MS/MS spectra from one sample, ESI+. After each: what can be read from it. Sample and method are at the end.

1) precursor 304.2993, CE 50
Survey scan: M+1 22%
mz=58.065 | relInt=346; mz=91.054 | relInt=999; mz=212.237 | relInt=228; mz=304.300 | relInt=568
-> Composition C21H38N+; not identified further. Confidence 1.00. Retention 7.7 min.
Annotated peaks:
  58.065 C3H8N+
  91.054 C7H7+
  212.237 C14H30N+ (loss of C7H8)
  304.300 C21H38N+ precursor

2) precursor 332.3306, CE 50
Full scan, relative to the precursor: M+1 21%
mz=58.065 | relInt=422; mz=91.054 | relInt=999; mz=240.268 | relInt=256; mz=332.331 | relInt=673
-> [M]+ of C23H42N: Benzyl-dimethyl-tetradecylammonium, CCCCCCCCCCCCCC[N+](C)(C)Cc1ccccc1, or an isomer much like it. Confidence 0.97. Retention 7.7 min.
Ranked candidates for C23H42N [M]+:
  Benzyl-dimethyl-tetradecylammonium, CCCCCCCCCCCCCC[N+](C)(C)Cc1ccccc1: 97%
  not listed: 3%
Annotated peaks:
  58.065 C3H8N+
  91.054 C7H7+
  240.268 C16H34N+ (loss of C7H8)
  332.331 C23H42N+ precursor

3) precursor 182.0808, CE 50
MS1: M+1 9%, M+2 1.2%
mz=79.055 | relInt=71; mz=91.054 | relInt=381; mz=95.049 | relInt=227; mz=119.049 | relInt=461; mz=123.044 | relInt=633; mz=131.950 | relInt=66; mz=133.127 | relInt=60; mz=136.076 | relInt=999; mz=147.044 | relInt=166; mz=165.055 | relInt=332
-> Putatively Tyrosine (C9H11NO3, [M+H]+): NC(Cc1ccc(O)cc1)C(=O)O. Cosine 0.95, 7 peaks. Retention 7.6 min.
Annotated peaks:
  91.054 C7H7+ (loss of C2H5NO3)
  95.049 C6H7O+ (loss of C3H5NO2)
  119.049 C8H7O+ (loss of CH5NO2)
  123.044 C7H7O2+ (loss of C2H5NO)
  136.076 C8H10NO+ (loss of CH2O2)
  147.044 C9H7O2+ (loss of H2O + NH3)
  165.055 C9H9O3+ (loss of NH3)

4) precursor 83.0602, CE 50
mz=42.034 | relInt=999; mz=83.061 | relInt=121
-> Composition C4H7N2+; not identified further. Confidence 1.00. Retention 7.6 min.
Annotated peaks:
  42.034 C2H4N+ (loss of C2H3N)
  83.061 C4H7N2+ precursor

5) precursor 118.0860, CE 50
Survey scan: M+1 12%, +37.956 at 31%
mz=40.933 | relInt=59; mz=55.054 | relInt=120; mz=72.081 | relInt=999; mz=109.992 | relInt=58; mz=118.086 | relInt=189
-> Composition C5H12NO2+; not identified further. May be an in-source fragment. Confidence 1.00. Retention 7.7 min.
Annotated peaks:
  55.054 C4H7+ (loss of CH5NO2)
  72.081 C4H10N+ (loss of CH2O2)
  118.086 C5H12NO2+ precursor

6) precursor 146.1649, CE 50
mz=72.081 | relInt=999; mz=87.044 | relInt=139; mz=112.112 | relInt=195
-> Likely formula C7H19N3 ([M+H]+, ion C7H20N3+). Confidence 0.91. Retention 7.6 min.
Ranked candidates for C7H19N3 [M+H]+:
  spermidine, NCCCCNCCCN: 30%
  not listed: 70%
Annotated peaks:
  72.081 C4H10N+ (loss of C3H10N2)

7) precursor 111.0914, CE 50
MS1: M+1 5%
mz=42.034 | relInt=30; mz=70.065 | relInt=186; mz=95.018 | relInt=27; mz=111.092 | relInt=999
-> Composition C6H11N2+; not identified further. Confidence 0.99. Retention 7.6 min.
Annotated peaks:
  42.034 C2H4N+ (loss of C4H7N)
  70.065 C4H8N+ (loss of C2H3N)
  111.092 C6H11N2+ precursor

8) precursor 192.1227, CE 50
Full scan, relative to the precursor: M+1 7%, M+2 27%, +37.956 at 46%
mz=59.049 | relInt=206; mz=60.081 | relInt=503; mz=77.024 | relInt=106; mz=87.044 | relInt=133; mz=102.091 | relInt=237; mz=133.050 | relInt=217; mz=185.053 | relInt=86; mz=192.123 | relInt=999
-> Composition C8H18NO4+; not identified further. Confidence 1.00. Retention 7.6 min.
Annotated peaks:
  59.049 C3H7O+
  60.081 C3H10N+
  77.024 C2H5O3+
  87.044 C4H7O2+
  102.091 C5H12NO+ (loss of C3H6O3)
  133.050 C5H9O4+ (loss of C3H9N)
  192.123 C8H18NO4+ precursor

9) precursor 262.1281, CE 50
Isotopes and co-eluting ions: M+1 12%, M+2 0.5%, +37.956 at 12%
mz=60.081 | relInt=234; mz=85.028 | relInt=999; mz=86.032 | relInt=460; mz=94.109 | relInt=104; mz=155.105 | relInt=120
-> acylcarnitine; CAR 4:1;O2; C11H19NO6; [M+H]+. Retention 7.7 min.
Annotated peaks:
  60.081 C3H10N+
  85.028 C4H5O2+

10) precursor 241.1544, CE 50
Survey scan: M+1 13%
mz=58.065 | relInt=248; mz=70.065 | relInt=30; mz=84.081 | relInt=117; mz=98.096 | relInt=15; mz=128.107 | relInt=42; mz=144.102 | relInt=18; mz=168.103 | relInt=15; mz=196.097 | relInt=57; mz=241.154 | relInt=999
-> Composition C12H21N2O3+; not identified further. Class: Carboxylic acids and derivatives. Confidence 1.00. Retention 7.6 min.
Ranked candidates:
  N,N-dimethyl-prolyl-proline, C[N+]1(C)CCCC1C(=O)N1CCCC1C(=O)O as [M]+: 30%
  CN(C)CCC=CC(=O)N1CCCC1C(=O)O as [M+H]+ (in silico): 3%
  not listed: 67%
Annotated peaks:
  58.065 C3H8N+
  70.065 C4H8N+
  84.081 C5H10N+
  98.096 C6H12N+
  128.107 C7H14NO+
  144.102 C7H14NO2+ (loss of C5H7NO)
  168.103 C9H14NO2+ (loss of C3H7NO)
  196.097 C10H14NO3+ (loss of C2H7N)
  241.154 C12H21N2O3+ precursor

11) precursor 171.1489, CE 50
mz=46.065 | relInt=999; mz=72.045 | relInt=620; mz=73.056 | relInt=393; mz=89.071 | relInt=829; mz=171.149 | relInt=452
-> Likely formula C9H18N2O ([M+H]+, ion C9H19N2O+). Confidence 0.91. Retention 7.6 min.
Ranked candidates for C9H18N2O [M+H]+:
  1-Cyclohexyl-3-ethylurea, CCNC(=O)NC1CCCCC1: 15%
  3-Cyclohexyl-1,1-dimethylurea, CN(C)C(=O)NC1CCCCC1: 5%
  not listed: 80%
Annotated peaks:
  46.065 C2H8N+
  72.045 C3H6NO+ (loss of C6H13N)
  89.071 C3H9N2O+ (loss of C6H10)
  171.149 C9H19N2O+ precursor

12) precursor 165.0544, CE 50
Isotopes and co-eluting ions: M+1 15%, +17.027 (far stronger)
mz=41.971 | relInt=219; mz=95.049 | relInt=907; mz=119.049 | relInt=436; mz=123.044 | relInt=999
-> Composition C9H9O3+; not identified further. Confidence 1.00. Retention 7.6 min.
Annotated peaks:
  95.049 C6H7O+ (loss of C3H2O2)
  119.049 C8H7O+ (loss of CH2O2)
  123.044 C7H7O2+ (loss of C2H2O)

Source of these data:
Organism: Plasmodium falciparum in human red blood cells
MS platform: Thermo Orbitrap Exploris 240
Time: 8 h
Material: red blood cells
Strain: PfD7-GFP
Dose: 41 µM
Health: infected
Run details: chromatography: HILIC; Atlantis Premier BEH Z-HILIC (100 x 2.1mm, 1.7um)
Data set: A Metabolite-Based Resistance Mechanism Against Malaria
